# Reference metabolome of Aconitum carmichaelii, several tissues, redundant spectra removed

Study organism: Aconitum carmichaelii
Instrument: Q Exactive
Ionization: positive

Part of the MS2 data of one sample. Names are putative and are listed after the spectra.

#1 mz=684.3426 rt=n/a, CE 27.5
55.0550 (51) C4H7+; 69.0341 (34); 69.0706 (96) C5H9+; 73.0291 (40) C3H5O2+; 81.0705 (53) C6H9+; 85.0289 (87) C4H5O2+; 91.0546 (73) C7H7+; 95.0860 (65) C7H11+; 97.0288 (59) C5H5O2+; 105.0702 (142) C8H9+; 107.0858 (78) C8H11+; 109.1014 (42) C8H13+; 119.0857 (563) C9H11+; 121.1012 (36); 127.0389 (33); 133.0495 (53) C5H9O4+; 133.1011 (287) C10H13+; 145.0494 (41) C6H9O4+; 147.1166 (44) C11H15+; 175.1480 (999) C13H19+; 259.0816 (35); 295.1022 (33)
#2 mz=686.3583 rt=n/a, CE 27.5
69.0342 (136) C4H5O+; 69.0705 (60) C5H9+; 73.0290 (154) C3H5O2+; 81.0704 (79) C6H9+; 85.0289 (332) C4H5O2+; 93.0703 (82) C7H9+; 95.0859 (193) C7H11+; 97.0288 (203) C5H5O2+; 99.0807 (67) C6H11O+; 107.0857 (209) C8H11+; 115.0391 (73) C5H7O3+; 121.1012 (359) C9H13+; 127.0389 (99) C6H7O3+; 133.0495 (94) C5H9O4+; 135.1167 (62) C10H15+; 145.0494 (148) C6H9O4+; 163.0599 (90) C6H11O5+; 177.1635 (999) C13H21+; 195.1741 (243) C13H23O+; 213.1846 (528) C13H25O2+; 259.0809 (68) C11H15O7+; 295.1018 (65) C11H19O9+
#3 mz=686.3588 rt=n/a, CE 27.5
57.0343 (87) C3H5O+; 69.0342 (388) C4H5O+; 81.0706 (82) C6H9+; 85.0290 (358) C4H5O2+; 87.0446 (232) C4H7O2+; 93.0703 (76) C7H9+; 95.0859 (186) C7H11+; 97.0288 (468) C5H5O2+; 107.0858 (216) C8H11+; 115.0392 (579) C5H7O3+; 121.1014 (349) C9H13+; 127.0387 (79) C6H7O3+; 133.0495 (497) C5H9O4+; 138.0913 (74); 145.0494 (112) C6H9O4+; 166.0862 (126) C9H12NO2+; 177.1636 (999) C13H21+; 195.1743 (219) C13H23O+; 213.1846 (512) C13H25O2+; 259.0815 (86) C11H15O7+; 295.1028 (135) C11H19O9+; 492.1763 (118)
#4 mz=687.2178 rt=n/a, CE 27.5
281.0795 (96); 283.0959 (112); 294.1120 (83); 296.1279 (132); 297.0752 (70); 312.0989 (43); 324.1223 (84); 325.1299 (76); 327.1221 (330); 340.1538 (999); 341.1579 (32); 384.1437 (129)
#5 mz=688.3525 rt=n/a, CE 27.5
55.0186 (62) C3H3O+; 55.0550 (111) C4H7+; 57.0343 (89) C3H5O+; 67.0550 (87) C5H7+; 79.0548 (136) C6H7+; 81.0341 (82) C5H5O+; 81.0704 (123) C6H9+; 83.0133 (84) C4H3O2+; 83.0497 (82) C5H7O+; 83.0861 (95) C6H11+; 91.0547 (87) C7H7+; 93.0703 (184) C7H9+; 95.0496 (67) C6H7O+; 107.0495 (62) C7H7O+; 107.0858 (99) C8H11+; 119.0857 (72) C9H11+; 121.1013 (65) C9H13+; 135.1168 (84) C10H15+; 145.1010 (129) C11H13+; 163.1116 (197) C11H15O+; 283.1535 (999) C15H23O5+; 491.2633 (437) C27H39O8+
#6 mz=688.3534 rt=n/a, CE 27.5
55.0550 (97) C4H7+; 57.0343 (69) C3H5O+; 67.0549 (89) C5H7+; 79.0548 (173) C6H7+; 81.0704 (148) C6H9+; 83.0497 (75) C5H7O+; 83.0860 (83) C6H11+; 91.0546 (78) C7H7+; 93.0703 (244) C7H9+; 95.0859 (173) C7H11+; 105.0702 (71) C8H9+; 107.0494 (77) C7H7O+; 107.0858 (162) C8H11+; 117.0699 (74) C9H9+; 119.0857 (87) C9H11+; 121.1012 (97) C9H13+; 135.1167 (278) C10H15+; 145.1010 (192) C11H13+; 163.1115 (395) C11H15O+; 227.1273 (328) C12H19O4+; 283.1535 (999) C15H23O5+; 491.2632 (747) C27H39O8+
#7 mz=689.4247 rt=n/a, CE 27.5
55.0550 (367) C4H7+; 67.0549 (407) C5H7+; 69.0705 (219) C5H9+; 79.0548 (548) C6H7+; 81.0704 (999) C6H9+; 83.0497 (223) C5H7O+; 91.0547 (318) C7H7+; 93.0703 (353) C7H9+; 95.0496 (275) C6H7O+; 97.1015 (209) C7H13+; 105.0701 (246) C8H9+; 107.0858 (249) C8H11+; 111.0443 (209) C6H7O2+; 119.0856 (260) C9H11+; 123.0805 (258) C8H11O+; 125.0960 (192) C8H13O+; 189.1120 (216) C9H17O4+; 273.1845 (274) C18H25O2+; 289.1795 (193) C18H25O3+; 291.1949 (691) C18H27O3+; 365.2321 (201) C21H33O5+; 381.2262 (236) C21H33O6+
#8 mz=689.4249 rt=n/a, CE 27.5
55.0550 (194) C4H7+; 67.0549 (302) C5H7+; 69.0706 (150) C5H9+; 79.0548 (480) C6H7+; 81.0704 (999) C6H9+; 83.0496 (117) C5H7O+; 91.0546 (302) C7H7+; 93.0703 (274) C7H9+; 95.0495 (191) C6H7O+; 95.0859 (140) C7H11+; 105.0701 (219) C8H9+; 107.0857 (201) C8H11+; 109.0650 (448) C7H9O+; 117.0699 (177) C9H9+; 119.0856 (292) C9H11+; 131.0856 (149) C10H11+; 145.1012 (161) C11H13+; 273.1846 (303) C18H25O2+; 291.1949 (972) C18H27O3+; 365.2318 (140) C21H33O5+; 381.2267 (242) C21H33O6+; 671.4156 (185) C39H59O9+
#9 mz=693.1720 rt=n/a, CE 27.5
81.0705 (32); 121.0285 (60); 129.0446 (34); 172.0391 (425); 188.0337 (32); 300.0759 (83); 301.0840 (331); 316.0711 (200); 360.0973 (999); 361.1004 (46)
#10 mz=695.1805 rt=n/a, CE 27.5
53.0394 (53) C4H5+; 69.0342 (81) C4H5O+; 71.0499 (42) C4H7O+; 81.0341 (214) C5H5O+; 85.0290 (90) C4H5O2+; 97.0289 (71) C5H5O2+; 99.0444 (173) C5H7O2+; 103.0393 (43) C4H7O3+; 109.0286 (325) C6H5O2+; 127.0390 (999) C6H7O3+; 145.0494 (67) C6H9O4+; 169.0493 (76) C8H9O4+; 187.0599 (210) C8H11O5+; 229.0704 (287) C10H13O6+; 247.0810 (64) C10H15O7+; 287.0544 (588) C15H11O6+; 449.1083 (43) C21H21O11+
#11 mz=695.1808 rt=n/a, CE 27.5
53.0394 (46) C4H5+; 69.0342 (313) C4H5O+; 71.0498 (33); 81.0341 (275) C5H5O+; 85.0289 (314) C4H5O2+; 97.0288 (501) C5H5O2+; 99.0445 (123) C5H7O2+; 109.0286 (999) C6H5O2+; 127.0390 (559) C6H7O3+; 139.0388 (58) C7H7O3+; 145.0493 (96) C6H9O4+; 169.0495 (109) C8H9O4+; 187.0599 (295) C8H11O5+; 229.0702 (65) C10H13O6+; 287.0545 (909) C15H11O6+; 303.0490 (49) C15H11O7+; 449.1083 (50) C21H21O11+
#12 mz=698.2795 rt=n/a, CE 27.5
69.0342 (41) C4H5O+; 77.0391 (34); 81.0340 (91) C5H5O+; 85.0289 (49) C4H5O2+; 91.0546 (50) C7H7+; 93.0703 (73) C7H9+; 95.0495 (141) C6H7O+; 97.0288 (52) C5H5O2+; 103.0545 (54) C8H7+; 105.0338 (999) C7H5O+; 109.0286 (64) C6H5O2+; 121.0648 (619) C8H9O+; 123.0442 (54) C7H7O2+; 127.0389 (51) C6H7O3+; 166.1225 (243) C10H16NO+; 249.0754 (123) C13H13O5+; 267.0860 (68) C13H15O6+; 432.2012 (74) C23H30NO7+; 698.2793 (378) precursor
#13 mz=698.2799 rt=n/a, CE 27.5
69.0342 (81) C4H5O+; 93.0703 (44) C7H9+; 95.0495 (105) C6H7O+; 103.0546 (35); 105.0337 (999) C7H5O+; 121.0648 (395) C8H9O+; 127.0389 (70) C6H7O3+; 166.1225 (147) C10H16NO+; 249.0755 (32); 267.0856 (79) C13H15O6+; 698.2786 (244) precursor
#14 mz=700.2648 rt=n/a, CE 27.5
91.0547 (105) C7H7+; 119.0493 (206) C8H7O+; 137.0595 (36); 147.0439 (217) C9H7O2+; 175.0388 (365) C10H7O3+; 177.0545 (40) C10H9O3+; 207.0649 (999) C11H11O4+; 243.1007 (38); 369.1184 (64) C17H21O9+
#15 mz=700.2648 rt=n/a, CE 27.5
91.0547 (105) C7H7+; 119.0493 (206) C8H7O+; 137.0595 (36); 147.0439 (217) C9H7O2+; 175.0388 (365) C10H7O3+; 177.0545 (40) C10H9O3+; 207.0649 (999) C11H11O4+; 243.1007 (38); 369.1184 (64) C17H21O9+
#16 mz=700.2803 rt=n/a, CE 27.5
85.0289 (70) C4H5O2+; 115.0544 (64) C9H7+; 129.0698 (43) C10H9+; 137.0595 (687) C8H9O2+; 143.0490 (98) C10H7O+; 157.0646 (42) C11H9O+; 160.0518 (151) C10H8O2+•; 175.0751 (999) C11H11O2+; 187.0751 (334) C12H11O2+; 189.0905 (71) C12H13O2+; 205.0857 (217) C12H13O3+; 217.0858 (32) C13H13O3+; 235.0961 (282) C13H15O4+; 291.1010 (51); 323.1272 (58) C20H19O4+; 341.1378 (95) C20H21O5+
#17 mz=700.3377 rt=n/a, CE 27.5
69.0342 (213) C4H5O+; 73.0291 (217) C3H5O2+; 81.0704 (253) C6H9+; 83.0497 (221) C5H7O+; 85.0289 (358) C4H5O2+; 93.0703 (188) C7H9+; 95.0496 (540) C6H7O+; 97.0288 (270) C5H5O2+; 105.0701 (166) C8H9+; 107.0857 (336) C8H11+; 109.0650 (310) C7H9O+; 109.1014 (398) C8H13+; 119.0856 (159) C9H11+; 121.1012 (251) C9H13+; 133.1011 (628) C10H13+; 135.1166 (169) C10H15+; 149.1324 (233) C11H17+; 153.0908 (202) C9H13O2+; 173.1324 (522) C13H17+; 191.1428 (751) C13H19O+; 209.1534 (999) C13H21O2+; 227.1640 (335) C13H23O3+
#18 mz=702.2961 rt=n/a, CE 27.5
69.0342 (68) C4H5O+; 85.0289 (216) C4H5O2+; 91.0546 (63) C7H7+; 97.0288 (130) C5H5O2+; 103.0544 (75) C8H7+; 127.0385 (55) C6H7O3+; 131.0490 (167) C9H7O+; 137.0596 (324) C8H9O2+; 151.0753 (319) C9H11O2+; 161.0596 (63) C10H9O2+; 163.0752 (469) C10H11O2+; 175.0751 (58) C11H11O2+; 177.0908 (999) C11H13O2+; 189.0905 (97) C12H13O2+; 195.0805 (49) C14H11O+; 221.1167 (218) C13H17O3+; 227.1064 (76) C15H15O2+; 255.1009 (66) C16H15O3+; 285.1114 (50) C17H17O4+; 287.1271 (136) C17H19O4+; 313.1429 (128) C19H21O4+; 331.1533 (610) C19H23O5+
#19 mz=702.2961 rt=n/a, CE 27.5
69.0342 (68) C4H5O+; 85.0289 (216) C4H5O2+; 91.0546 (63) C7H7+; 97.0288 (130) C5H5O2+; 103.0544 (75) C8H7+; 127.0385 (55) C6H7O3+; 131.0490 (167) C9H7O+; 137.0596 (324) C8H9O2+; 151.0753 (319) C9H11O2+; 161.0596 (63) C10H9O2+; 163.0752 (469) C10H11O2+; 175.0751 (58) C11H11O2+; 177.0908 (999) C11H13O2+; 189.0905 (97) C12H13O2+; 195.0805 (49) C14H11O+; 221.1167 (218) C13H17O3+; 227.1064 (76) C15H15O2+; 255.1009 (66) C16H15O3+; 285.1114 (50) C17H17O4+; 287.1271 (136) C17H19O4+; 313.1429 (128) C19H21O4+; 331.1533 (610) C19H23O5+
#20 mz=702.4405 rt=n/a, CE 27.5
67.0550 (92) C5H7+; 69.0707 (78) C5H9+; 79.0548 (77) C6H7+; 81.0705 (148) C6H9+; 91.0547 (76) C7H7+; 93.0702 (98) C7H9+; 95.0496 (210) C6H7O+; 95.0860 (254) C7H11+; 105.0338 (999) C7H5O+; 105.0701 (122) C8H9+; 107.0857 (124) C8H11+; 109.1015 (211) C8H13+; 119.0856 (154) C9H11+; 121.1012 (95) C9H13+; 133.1011 (89) C10H13+; 135.1168 (91) C10H15+; 145.1013 (109) C11H13+; 157.1008 (73) C12H13+; 159.1167 (82) C12H15+; 409.3088 (162); 427.3201 (427); 505.3520 (256) C30H49O6+

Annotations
1 (684.3426): Likely formula C30H50O16 ([M+NH4]+, ion C30H54NO16+).
2 (686.3583): Likely formula C30H52O16 ([M+NH4]+, ion C30H56NO16+).
3 (686.3588): Likely formula C30H52O16 ([M+NH4]+, ion C30H56NO16+).
4 (687.2178): No annotation.
5 (688.3525): Likely formula C33H50O14 ([M+NH4]+, ion C33H54NO14+).
6 (688.3534): Likely formula C33H50O14 ([M+NH4]+, ion C33H54NO14+).
7 (689.4247): The ion is C39H61O10+.
8 (689.4249): The ion is C39H61O10+.
9 (693.1720): Unassigned.
10 (695.1805): Likely formula C31H34O18 ([M+H]+, ion C31H35O18+). Class: Flavonoids.
11 (695.1808): Likely formula C31H34O18 ([M+H]+, ion C31H35O18+).
12 (698.2795): Likely formula C36H43NO13 ([M+H]+, ion C36H44NO13+).
13 (698.2799): The ion is C36H44NO13+.
14 (700.2648): Likely formula C28H42O19 ([M+NH4]+, ion C28H46NO19+).
15 (700.2648): Likely formula C28H42O19 ([M+NH4]+, ion C28H46NO19+).
16 (700.2803): C32H42O16, seen as [M+NH4]+. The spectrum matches Pinoresinol diglucoside, COc1cc(C2OCC3C(c4ccc(OC5OC(CO)C(O)C(O)C5O)c(OC)c4)OCC23)ccc1OC1OC(CO)C(O)C(O)C1O (MSI level 2). No standard was run, so an isomer is possible.
17 (700.3377): Likely formula C30H50O17 ([M+NH4]+, ion C30H54NO17+).
18 (702.2961): Likely formula C32H44O16 ([M+NH4]+, ion C32H48NO16+).
19 (702.2961): Likely formula C32H44O16 ([M+NH4]+, ion C32H48NO16+).
20 (702.4405): Likely formula C36H60O12 ([M+NH4]+, ion C36H64NO12+).
